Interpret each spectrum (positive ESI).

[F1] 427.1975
# weak (below 15%)
143.035 [C6H7O4+],145.047,247.223,269.035,271.032,288.043,427.200 [precursor]
# strong (above 15% of base peak)
107.070 [C4H11O3+],225.006 [C6H9O7S+],287.041 [C8H15O9S+]
Interpretation: Ion C18H35O9S+, likely [M+H]+ of C18H34O9S; structure open. Class: Fatty Acyls. RT 5.1 min.
Possible structures for C18H34O9S [M+H]+ (probability): 0.09 CCCCCCCCCCOCCOCCOC(=O)CC(C(=O)O)S(=O)(=O)O (in silico); 0.09 CCCCCCCCCCOCCOCCOC(=O)C(CC(=O)O)S(=O)(=O)O (in silico); 0.82 something else

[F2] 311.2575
# weak (below 15%)
83.088,179.141,243.211 [C18H27+ (CH8O3 lost)],261.219 [C18H29O+ (CH6O2 lost)],264.240,265.222
# strong (above 15% of base peak)
113.094,279.233 [C18H31O2+ (CH4O lost)],280.245,311.255 [precursor]
Interpretation: Composition C19H35O3+; not identified further. RT 7.3 min.
Possible structures for C19H34O3 [M+H]+ (probability): 0.06 3-oxo-2-pentylcyclopentane-1-octanoic acid methyl ester, CCCCCC1C(=O)CCC1CCCCCCCC(=O)OC; 0.94 something else

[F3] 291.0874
# weak (below 15%)
139.037,160.071,221.925
# strong (above 15% of base peak)
123.043 [C7H7O2+],140.048,147.047,165.054 [C9H9O3+],249.006,289.119,291.086 [precursor]
Interpretation: Composition C15H15O6+; not identified further. RT 2.0 min.
Possible structures for C15H14O6 [M+H]+ (probability): 0.07 Oc1cc(O)c2c(c1)OC(c1cc(O)c(O)c(O)c1)CC2; 0.06 2-(2,3-dihydroxyphenyl)-3,4-dihydro-2H-chromene-3,5,7-triol, Oc1cc(O)c2c(c1)OC(c1cccc(O)c1O)C(O)C2; 0.05 epicatechin, Oc1cc(O)c2c(c1)OC(c1ccc(O)c(O)c1)C(O)C2; 0.82 something else

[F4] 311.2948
# weak (below 15%)
107.088,129.089,135.116 [C10H15+],153.127 [C10H17O+]
# strong (above 15% of base peak)
109.103,121.102 [C9H13+],247.243 [C18H31+ (C2H8O2 lost)],265.252 [C18H33O+ (C2H6O lost)],266.255,311.293 [precursor]
Interpretation: Ion C20H39O2+, likely [M+H]+ of C20H38O2; structure open. RT 8.9 min.

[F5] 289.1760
# weak (below 15%)
187.041,271.086
# strong (above 15% of base peak)
97.101 [C7H13+],289.175 [precursor]
Interpretation: Composition C16H26NaO3+; not identified further. This ion alone may not settle the call. RT 5.6 min.

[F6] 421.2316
# weak (below 15%)
146.983 [C2H5NaO4P+],180.981,203.041,221.057,222.059,322.149,341.264,419.276
# strong (above 15% of base peak)
321.144 [C12H27NaO6P+],421.232 [precursor]
Interpretation: Tentative: Tri(butoxyethyl)phosphate (C18H39O7P, [M+Na]+), CCCCOCCOP(=O)(OCCOCCCC)OCCOCCCC, or a close isomer. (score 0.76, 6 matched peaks). RT 6.2 min.

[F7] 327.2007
# weak (below 15%)
89.059 [C4H9O2+],90.064,134.090,178.115,221.139 [C10H21O5+],239.146,283.176 [C12H27O7+ (C2H4O lost)]
# strong (above 15% of base peak)
133.086 [C6H13O3+],177.112 [C8H17O4+],327.199 [precursor]
Interpretation: Composition C14H31O8+; not identified further. May be an in-source fragment. RT 2.3 min.

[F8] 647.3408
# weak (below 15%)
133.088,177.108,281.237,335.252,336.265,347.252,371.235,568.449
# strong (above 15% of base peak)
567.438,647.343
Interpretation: Unknown. RT 7.1 min.

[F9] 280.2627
# weak (below 15%)
95.084 [C7H11+],97.066 [C6H9O+],109.100 [C8H13+],128.107 [C7H14NO+],165.163 [C12H21+],179.180 [C13H23+],264.239
# strong (above 15% of base peak)
245.226 [C18H29+ (H2O + NH3 lost)],263.236 [C18H31O+ (NH3 lost)],280.262 [precursor]
Interpretation: Composition C18H34NO+; not identified further. RT 6.8 min.

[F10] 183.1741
# weak (below 15%)
97.969,123.115 [C9H15+ (C3H8O lost)]
# strong (above 15% of base peak)
81.072,83.085 [C6H11+],95.085 [C7H11+ (C5H12O lost)],97.104,109.101 [C8H13+ (C4H10O lost)],141.957,159.969,183.174 [precursor]
Interpretation: Composition C12H23O+; not identified further. RT 6.3 min.
Possible structures (probability): 0.28 Dodecanoic acid, CCCCCCCCCCCC(=O)O as [M+H-H2O]+; 0.06 Geosmin, CC1CCCC2(C)CCCCC12O as [M+H]+; 0.66 something else

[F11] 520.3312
# weak (below 15%)
89.058,131.072,177.114,221.137 [C10H21O5+],459.278 [C20H43O11+ (C2H7NO lost)],517.229
# strong (above 15% of base peak)
133.089,503.308 [C22H47O12+ (NH3 lost)],504.313,520.336 [precursor]
Interpretation: Composition C22H50NO12+; not identified further. Class: Organooxygen compounds. RT 2.6 min.

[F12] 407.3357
# weak (below 15%)
97.103,177.110,221.145,257.249 [C16H33O2+],373.206
# strong (above 15% of base peak)
133.087,239.147 [C10H23O6+],325.272 [C20H37O3+ (C2H10O3 lost)],326.274,407.336 [precursor]
Interpretation: Ion C22H47O6+, likely [M+H]+ of C22H46O6; structure open. Class: Organooxygen compounds. RT 6.7 min.
Possible structures for C22H46O6 [M+H]+ (probability): 0.30 Laureth-5, CCCCCCCCCCCCOCCOCCOCCOCCOCCO; 0.06 CCCCCCC(C)CCCCOCCOCCOCCOCCOCCO; 0.03 CCCCC(C)C(C)C(C)CCOCCOCCOCCOCCOCCO; 0.03 CCCCCCCCCC(C)COCCOCCOCCOCCOCCO; 0.03 CCCCCCCC(C)CCCOCCOCCOCCOCCOCCO; 0.55 something else

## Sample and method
Organism or sample type: Homo sapiens
MS platform: maXis
Preparation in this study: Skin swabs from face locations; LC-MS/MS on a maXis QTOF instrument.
Material: facial skin swab
Treatment: Colgate facial cleanser
Time: day 14, 84 hours after use
Study: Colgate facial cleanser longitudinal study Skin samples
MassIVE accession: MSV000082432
